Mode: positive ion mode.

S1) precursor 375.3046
375.3040:100[C28H39+ (precursor)] 69.0702:35[C5H9+] 249.1637:29[C19H21+] 251.1790:20[C19H23+] 250.1712:14[C19H22+•] 157.1011:11[C12H13+] 83.0855:10[C6H11+] 235.1481:9[C18H19+] 209.1321:8[C16H17+] 223.1475:7[C17H19+] 197.1325:5[C15H17+] 57.0703:5[C4H9+] 211.1475:4[C16H19+] 95.0853:4[C7H11+] 195.1163:4[C15H15+] 109.1013:3[C8H13+] 234.1386:3 81.0698:3[C6H9+]
Call: Composition C28H39+; not identified further. Observed at 414 s.

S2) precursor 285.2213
285.2210:100[C20H29O+ (precursor)] 267.2108:40[C20H27+ (loss of H2O)] 105.0697:22[C8H9+] 257.2274:19 161.1320:16[C12H17+] 119.0854:13[C9H11+] 187.1480:12[C14H19+ (loss of C6H10O)] 145.1003:8[C11H13+] 95.0855:8[C7H11+] 109.1011:8[C8H13+] 81.0700:8[C6H9+] 147.1169:8[C11H15+] 131.0857:7[C10H11+] 211.1468:7 177.1638:7[C13H21+] 83.0856:7[C6H11+] 107.0852:7[C8H11+] 69.0703:6[C5H9+]
Call: Composition C20H29O+; not identified further. Observed at 393 s.

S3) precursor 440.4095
440.4091:100[C27H54NO3+ (precursor)] 340.3209:78[C21H42NO2+] 283.2628:54[C18H35O2+] 102.0911:33[C5H12NO+] 62.0604:21[C2H8NO+] 300.2894:13[C18H38NO2+] 81.0700:8[C6H9+] 85.0645:7[C5H9O+] 57.0703:6[C4H9+] 325.2307:5 126.1261:5 57.0254:5 123.1173:4[C9H15+] 101.8569:4 94.0920:4 84.0218:4
Call: Ion C27H54NO3+, likely [M+H]+ of C27H53NO3; structure open. Class: Fatty Acyls. Observed at 438 s.
Structure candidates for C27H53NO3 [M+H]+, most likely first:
CCCCCCCCCCCCCCCC(=O)OCCN1C(C)(C)CC(O)CC1(C)C (in silico): 20%
none of these: 80%

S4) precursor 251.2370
251.2371:100[C17H31O+ (precursor)] 95.0856:47[C7H11+] 81.0700:40[C6H9+] 67.0545:28[C5H7+] 109.1012:26[C8H13+] 183.1739:24[C12H23O+ (loss of C5H8)] 121.1009:18[C9H13+] 57.0704:18[C4H9+] 57.0340:17[C3H5O+] 71.0859:16[C5H11+] 69.0702:14[C5H9+] 85.1014:12[C6H13+] 79.0544:11[C6H7+] 83.0857:11[C6H11+] 123.1167:11[C9H15+] 97.1013:10[C7H13+] 135.1169:10[C10H15+] 93.0698:10[C7H9+]
Call: Composition C17H31O+; not identified further. Class: Organooxygen compounds. Observed at 387 s.

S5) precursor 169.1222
169.1223:100[C10H17O2+ (precursor)] 71.0130:50[C3H3O2+ (loss of C7H14)] 113.0596:22[C6H9O2+ (loss of C4H8)] 81.0700:16[C6H9+ (loss of C4H8O2)] 99.0441:14[C5H7O2+ (loss of C5H10)] 55.0548:13[C4H7+] 67.0545:12[C5H7+] 57.0704:10[C4H9+] 127.0753:10[C7H11O2+ (loss of C3H6)] 68.9973:10[C3HO2+] 83.0854:5[C6H11+ (loss of C4H6O2)] 69.0700:5[C5H9+] 81.0335:5[C5H5O+ (loss of C5H12O)] 95.0492:5[C6H7O+ (loss of C4H10O)] 71.0494:4[C4H7O+ (loss of C6H10O)] 79.0543:3[C6H7+ (loss of C4H10O2)] 83.0494:3[C5H7O+ (loss of C5H10O)] 107.0852:2[C8H11+ (loss of C2H6O2)]
Call: Ion C10H17O2+, likely [M+H]+ of C10H16O2; structure open. Observed at 411 s.

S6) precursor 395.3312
69.0701:100[C5H9+] 395.3310:36[C28H43O+ (precursor)] 83.0855:29[C6H11+] 57.0703:20[C4H9+] 377.3181:13 311.2361:13[C22H31O+ (loss of C6H12)] 81.0700:11[C6H9+] 211.1475:11[C16H19+] 251.1783:9 125.1325:9[C9H17+] 157.1007:9[C12H13+] 253.1945:9[C19H25+] 307.2421:8[C23H31+ (loss of C5H12O)] 95.0854:8[C7H11+] 293.2261:8[C22H29+] 197.1326:8[C15H17+] 213.1638:7[C16H21+] 199.1483:6[C15H19+]
Call: Composition C28H43O+; not identified further. Class: Steroids and steroid derivatives. Observed at 456 s.

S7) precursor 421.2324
421.2325:100[C18H39NaO7P+ (precursor)] 146.9815:45[C2H5NaO4P+] 321.1439:35[C12H27NaO6P+] 221.0547:9[C6H15NaO5P+] 203.0439:8[C6H13NaO4P+] 317.6707:4 80.9482:4 355.7759:4 167.9659:4
Call: Ion C18H39NaO7P+, likely [M+Na]+ of C18H39O7P; structure open. Class: Organic phosphoric acids and derivatives. Observed at 395 s.
Structure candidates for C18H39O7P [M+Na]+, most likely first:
Tri(butoxyethyl)phosphate, CCCCOCCOP(=O)(OCCOCCCC)OCCOCCCC: 17%
none of these: 83%

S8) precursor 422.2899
285.2210:100[C20H29O+] 267.2106:50 345.2432:24[C22H33O3+ (loss of C2H7NO2)] 123.1167:22[C9H15+] 211.1482:18[C16H19+] 95.0855:14[C7H11+] 119.0855:14[C9H11+] 173.1322:13[C13H17+] 145.1011:13[C11H13+] 197.1324:12[C15H17+] 107.0856:11[C8H11+] 147.0802:11[C10H11O+] 121.1011:10[C9H13+] 229.1587:10[C16H21O+] 147.1163:9[C11H15+] 109.1012:8[C8H13+] 131.0855:8[C10H11+] 171.1170:7[C13H15+]
Call: Composition C24H40NO5+; not identified further. Observed at 402 s.

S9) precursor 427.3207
69.0702:100[C5H9+] 83.0855:24[C6H11+] 57.0703:20[C4H9+] 125.1327:11[C9H17+] 409.3055:11 285.1832:10 95.0853:10[C7H11+] 119.0855:8[C9H11+] 105.0702:7[C8H9+] 81.0701:7[C6H9+] 283.1692:7[C19H23O2+] 107.0856:7[C8H11+] 197.1302:7 145.1008:6[C11H13+] 135.1168:6[C10H15+] 109.1010:6[C8H13+] 363.2670:6 427.3175:5[C28H43O3+ (precursor)]
Call: Composition C28H43O3+; not identified further. Observed at 452 s.

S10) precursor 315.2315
315.2318:100[C21H31O2+ (precursor)] 69.0702:58[C5H9+] 149.1324:29[C11H17+] 93.0698:19[C7H9+] 83.0856:17[C6H11+] 107.0855:14[C8H11+] 121.1011:13[C9H13+] 57.0704:12[C4H9+] 95.0856:10[C7H11+] 145.1013:7[C11H13+] 147.1165:7[C11H15+] 81.0700:7[C6H9+] 191.1063:7[C12H15O2+] 135.1168:6[C10H15+] 55.0546:5[C4H7+] 119.0855:5[C9H11+] 199.1480:5[C15H19+] 131.0853:4[C10H11+]
Call: Composition C21H31O2+; not identified further. Observed at 470 s.

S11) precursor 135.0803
107.0491:100[C7H7O+ (loss of C2H4)] 95.0491:54[C6H7O+ (loss of C3H4)] 135.0804:53[C9H11O+ (precursor)] 107.0858:10[C8H11+ (loss of CO)] 105.0447:7 53.0390:6[C4H5+ (loss of C5H6O)] 91.0541:3 79.0545:3 93.0698:2 105.0696:1 58.9583:1 66.0802:1 88.1115:1 67.0541:1 56.0235:1 70.9422:1
Call: Composition C9H11O+; not identified further. Class: Phenol ethers. Observed at 446 s.

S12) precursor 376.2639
86.0601:100[C4H8NO+] 145.1012:71[C11H13+] 376.2638:51[C26H34NO+ (precursor)] 159.1166:37[C12H15+] 119.0854:30[C9H11+] 185.1319:19[C14H17+] 157.1011:12[C12H13+] 117.0698:11[C9H9+] 131.0853:8[C10H11+] 249.1649:6 98.0600:5[C5H8NO+] 171.1161:5[C13H15+] 143.0854:4 262.1517:3 93.0695:3
Call: Ion formula probably C26H34NO+. Observed at 440 s.

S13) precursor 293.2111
293.2110:100[C18H29O3+ (precursor)] 125.0961:57[C8H13O+] 275.2006:56[C18H27O2+ (loss of H2O)] 149.0960:37[C10H13O+] 81.0701:33[C6H9+] 107.0856:31[C8H11+] 95.0491:27[C6H7O+] 55.0184:25[C3H3O+] 93.0699:21[C7H9+] 55.0547:21[C4H7+] 67.0544:21[C5H7+] 79.0545:20[C6H7+] 109.1012:19[C8H13+] 95.0855:18[C7H11+] 179.1434:17[C12H19O+] 163.1112:16[C11H15O+] 247.2058:15[C17H27O+ (loss of CH2O2)] 151.1120:15[C10H15O+]
Call: Composition C18H29O3+; not identified further. Class: Fatty Acyls. Observed at 375 s.

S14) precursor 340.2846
340.2845:100[C20H38NO3+ (precursor)] 60.0448:42[C2H6NO+] 298.2737:30[C18H36NO2+ (loss of C2H2O)] 69.0701:22[C5H9+] 280.2635:20[C18H34NO+ (loss of C2H4O2)] 83.0856:20[C6H11+] 142.1590:18[C9H20N+] 95.0853:14[C7H11+] 97.1011:14[C7H13+] 81.0700:13[C6H9+] 263.2374:10[C18H31O+ (loss of C2H7NO2)] 109.1013:10[C8H13+] 133.1010:6[C10H13+] 67.0546:6[C5H7+] 322.2745:6[C20H36NO2+ (loss of H2O)] 147.1168:6[C11H15+] 121.1007:6[C9H13+] 245.2280:6
Call: Ion C20H38NO3+, likely [M+H]+ of C20H37NO3; structure open. Observed at 434 s.

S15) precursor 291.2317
135.1167:100[C10H15+] 291.2313:90[C19H31O2+ (precursor)] 93.0698:76[C7H9+] 107.0855:69[C8H11+] 121.1011:61[C9H13+] 149.1323:56[C11H17+] 81.0700:44[C6H9+] 79.0543:43[C6H7+] 95.0854:38[C7H11+] 67.0546:30[C5H7+] 109.1010:23[C8H13+] 163.1473:21[C12H19+] 133.1011:17[C10H13+] 105.0698:16[C8H9+] 161.1322:16[C12H17+] 147.1170:15[C11H15+] 91.0543:13[C7H7+] 119.0855:13[C9H11+]
Call: Composition C19H31O2+; not identified further. Observed at 416 s.

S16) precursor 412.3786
412.3784:100[C25H50NO3+ (precursor)] 312.2895:86[C19H38NO2+] 255.2319:65[C16H31O2+] 102.0913:20[C5H12NO+] 62.0604:15[C2H8NO+] 272.2577:12[C16H34NO2+] 85.0648:9[C5H9O+] 57.0704:6[C4H9+] 84.0809:5[C5H10N+] 81.0701:4[C6H9+] 123.1168:3 94.8751:2
Call: Ion C25H50NO3+, likely [M+H]+ of C25H49NO3; structure open. Class: Fatty Acyls. Observed at 393 s.
Structure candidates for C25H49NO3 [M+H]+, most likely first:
CCCCCCCCCCCCCC(=O)OCCN1C(C)(C)CC(O)CC1(C)C (in silico): 18%
none of these: 82%

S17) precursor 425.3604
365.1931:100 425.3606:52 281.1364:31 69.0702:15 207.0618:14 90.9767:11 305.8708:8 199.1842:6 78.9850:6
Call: No annotation. Observed at 441 s.

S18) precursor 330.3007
330.2999:100[C19H40NO3+ (precursor)] 242.2841:43[C16H36N+ (loss of C3H4O3)] 57.0703:28[C4H9+] 71.0859:19[C5H11+] 85.1012:18[C6H13+] 312.2892:16[C19H38NO2+ (loss of H2O)] 88.0758:15[C4H10NO+] 312.3271:12 106.0863:11[C4H12NO2+] 70.0654:8[C4H8N+] 61.0288:6[C2H5O2+] 102.0913:6[C5H12NO+] 232.1054:5 274.0800:4 286.3080:4 275.2534:4 129.8808:3 168.0726:3
Call: Ion C19H40NO3+, likely [M+H]+ of C19H39NO3; structure open. Observed at 390 s.
Structure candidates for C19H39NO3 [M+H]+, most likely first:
N-hexadecyl-2,3-dihydroxypropanamide, CCCCCCCCCCCCCCCCNC(=O)C(O)CO: 36%
none of these: 64%

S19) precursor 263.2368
263.2367:100[C18H31O+ (precursor)] 245.2267:54[C18H29+ (loss of H2O)] 81.0700:49[C6H9+] 95.0855:38[C7H11+] 109.1009:34[C8H13+] 133.1011:24[C10H13+] 67.0545:22[C5H7+] 147.1169:21[C11H15+] 121.1011:21[C9H13+] 135.1166:17[C10H15+] 107.0853:17[C8H11+] 93.0698:16[C7H9+] 161.1323:15[C12H17+] 123.1168:15[C9H15+] 119.0855:15[C9H11+] 149.1323:13[C11H17+] 57.0703:13[C4H9+] 163.1479:12[C12H19+]
Call: Composition C18H31O+; not identified further. Observed at 435 s.

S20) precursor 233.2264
121.1010:100[C9H13+] 233.2260:98[C17H29+ (precursor)] 135.1167:71[C10H15+ (loss of C7H14)] 95.0855:52[C7H11+] 81.0700:46[C6H9+] 67.0546:43[C5H7+] 93.0699:32[C7H9+] 107.0855:24[C8H11+] 79.0543:24[C6H7+] 149.1325:22[C11H17+ (loss of C6H12)] 109.1011:21[C8H13+] 133.0646:18 151.1480:14[C11H19+ (loss of C6H10)] 217.1593:10 57.0704:8[C4H9+] 177.1642:8[C13H21+ (loss of C4H8)] 163.1482:8[C12H19+ (loss of C5H10)] 69.0701:7[C5H9+]
Call: Composition C17H29+; not identified further. Observed at 415 s.

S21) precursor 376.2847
358.2739:100[C23H36NO2+ (loss of H2O)] 330.2792:31[C22H36NO+ (loss of CH2O2)] 84.0058:7 293.1018:7 314.7909:7 185.8440:7 181.9977:7 61.8919:7 130.1619:7
Call: Composition C23H38NO3+; not identified further. Observed at 429 s.
Structure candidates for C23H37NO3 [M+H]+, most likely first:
COC(=O)CCC12C3CCCC4(O)C3CC3CN4C1C(C(C)C)CCC32C: 16%
calyciphylline O, COC(=O)CCC12C3NC4C(C(O)CC45CCCC51)C2(C)CCC3C(C)C: 5%
none of these: 79%

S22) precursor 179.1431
179.1430:100[C12H19O+ (precursor)] 81.0700:68[C6H9+ (loss of C6H10O)] 95.0855:59[C7H11+ (loss of C5H8O)] 67.0546:56[C5H7+] 79.0544:44[C6H7+] 91.0542:38[C7H7+ (loss of C5H12O)] 93.0700:34[C7H9+ (loss of C5H10O)] 97.0648:32[C6H9O+ (loss of C6H10)] 119.0855:31[C9H11+ (loss of C3H8O)] 133.1011:25[C10H13+ (loss of C2H6O)] 161.1325:24[C12H17+ (loss of H2O)] 105.0699:24[C8H9+ (loss of C4H10O)] 83.0493:24[C5H7O+ (loss of C7H12)] 83.0857:16[C6H11+ (loss of C6H8O)] 55.0548:16[C4H7+] 109.1010:13[C8H13+ (loss of C4H6O)] 81.0337:12[C5H5O+ (loss of C7H14)] 107.0856:12[C8H11+ (loss of C4H8O)]
Call: Composition C12H19O+; not identified further. Observed at 390 s.

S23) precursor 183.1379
183.1379:100[C11H19O2+ (precursor)] 71.0130:59[C3H3O2+] 113.0596:24[C6H9O2+ (loss of C5H10)] 57.0703:15[C4H9+] 81.0700:13[C6H9+] 99.0440:12[C5H7O2+ (loss of C6H12)] 55.0547:11[C4H7+] 95.0855:11[C7H11+ (loss of C4H8O2)] 127.0753:9[C7H11O2+ (loss of C4H8)] 68.9974:9[C3HO2+] 67.0546:9[C5H7+] 69.0702:8[C5H9+] 81.0336:5[C5H5O+] 97.1012:4[C7H13+ (loss of C4H6O2)] 93.0699:3[C7H9+ (loss of C4H10O2)] 79.0545:3[C6H7+] 71.0494:3[C4H7O+] 71.0857:3[C5H11+]
Call: Composition C11H19O2+; not identified further. Observed at 413 s.

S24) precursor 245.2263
245.2261:100[C18H29+ (precursor)] 133.1009:32[C10H13+] 105.0699:23[C8H9+] 175.1478:19[C13H19+ (loss of C5H10)] 147.1163:19[C11H15+ (loss of C7H14)] 161.1321:18[C12H17+ (loss of C6H12)] 119.0853:17[C9H11+] 121.1010:15[C9H13+] 95.0854:13[C7H11+] 163.1475:12[C12H19+ (loss of C6H10)] 109.1011:12[C8H13+] 81.0701:11[C6H9+] 149.1325:10[C11H17+ (loss of C7H12)] 93.0693:9[C7H9+] 67.0545:9[C5H7+] 189.1632:9[C14H21+ (loss of C4H8)] 107.0859:8[C8H11+] 91.0542:7[C7H7+]
Call: Composition C18H29+; not identified further. Observed at 436 s.

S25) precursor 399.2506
199.0728:100[C6H16O5P+] 57.0703:95[C4H9+] 101.0961:60[C6H13O+] 55.0547:41[C4H7+] 83.0858:41[C6H11+] 299.1616:34[C12H28O6P+] 143.0102:25[C2H8O5P+] 98.9842:24[H4O4P+] 64.9778:13 124.9997:8[C2H6O4P+] 59.0495:7[C3H7O+] 194.9347:7 270.7952:6 393.7197:6 244.7249:5 87.9891:5
Call: Composition C18H40O7P+; not identified further. Class: Organic phosphoric acids and derivatives. Observed at 395 s.

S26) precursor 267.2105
267.2104:100[C20H27+ (precursor)] 211.1480:37[C16H19+ (loss of C4H8)] 173.1324:19[C13H17+ (loss of C7H10)] 197.1324:19[C15H17+ (loss of C5H10)] 183.1167:11[C14H15+ (loss of C6H12)] 157.1010:11[C12H13+] 169.1011:10[C13H13+ (loss of C7H14)] 155.0853:10[C12H11+] 159.1169:10[C12H15+] 143.0853:9[C11H11+] 107.0854:9[C8H11+] 131.0853:8[C10H11+] 145.1009:7[C11H13+] 119.0854:7[C9H11+] 225.1637:7[C17H21+ (loss of C3H6)] 95.0853:6[C7H11+] 105.0697:6[C8H9+] 171.1167:5[C13H15+ (loss of C7H12)]
Call: Composition C20H27+; not identified further. Observed at 399 s.

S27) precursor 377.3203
377.3201:100[C28H41+ (precursor)] 157.1009:61[C12H13+] 69.0702:43[C5H9+] 159.1168:37[C12H15+] 83.0857:12[C6H11+] 171.1167:11[C13H15+] 251.1802:10[C19H23+] 149.1322:9[C11H17+] 253.1946:9[C19H25+] 95.0855:8[C7H11+] 57.0704:8[C4H9+] 109.1012:7[C8H13+] 360.0767:6 93.0697:6[C7H9+] 310.1844:6 55.0546:5[C4H7+]
Call: Composition C28H41+; not identified further. Observed at 396 s.
Structure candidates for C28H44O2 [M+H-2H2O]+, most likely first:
CC1=C(C=CC2=CCCC3(C)C2CCC3C(C)C=CC(C)C(C)C)CC(O)CC1O: 6%
CC(C)C(C)C=CC(C)C1CCC2C3=C(CCC21C)C1(C)CCC(O)CC1(O)C=C3 (in silico): 5%
none of these: 89%

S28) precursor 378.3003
360.2894:100[C23H38NO2+ (loss of H2O)] 332.2945:27[C22H38NO+ (loss of CH2O2)] 192.1380:15[C12H18NO+] 342.2779:6 262.2157:5[C17H28NO+] 276.2313:4 206.1533:3 281.2184:2 180.1380:2 337.0392:2 294.3203:2 88.9855:2
Call: Composition C23H40NO3+; not identified further. Observed at 448 s.

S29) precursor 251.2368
95.0855:100[C7H11+] 169.1586:99[C11H21O+ (loss of C6H10)] 251.2369:80[C17H31O+ (precursor)] 81.0700:49[C6H9+] 109.1011:37[C8H13+] 67.0546:31[C5H7+] 57.0340:29[C3H5O+] 57.0704:25[C4H9+] 71.0858:24[C5H11+] 69.0701:23[C5H9+] 83.0856:19[C6H11+] 121.1012:15[C9H13+] 97.1012:13[C7H13+] 141.1273:13[C9H17O+] 55.0547:11[C4H7+] 93.0698:11[C7H9+] 151.1480:10[C11H19+] 135.1168:10[C10H15+]
Call: Composition C17H31O+; not identified further. Class: Organooxygen compounds. Observed at 413 s.

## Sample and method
Source given for the study: environmental samples
Instrument: Q Exactive
Study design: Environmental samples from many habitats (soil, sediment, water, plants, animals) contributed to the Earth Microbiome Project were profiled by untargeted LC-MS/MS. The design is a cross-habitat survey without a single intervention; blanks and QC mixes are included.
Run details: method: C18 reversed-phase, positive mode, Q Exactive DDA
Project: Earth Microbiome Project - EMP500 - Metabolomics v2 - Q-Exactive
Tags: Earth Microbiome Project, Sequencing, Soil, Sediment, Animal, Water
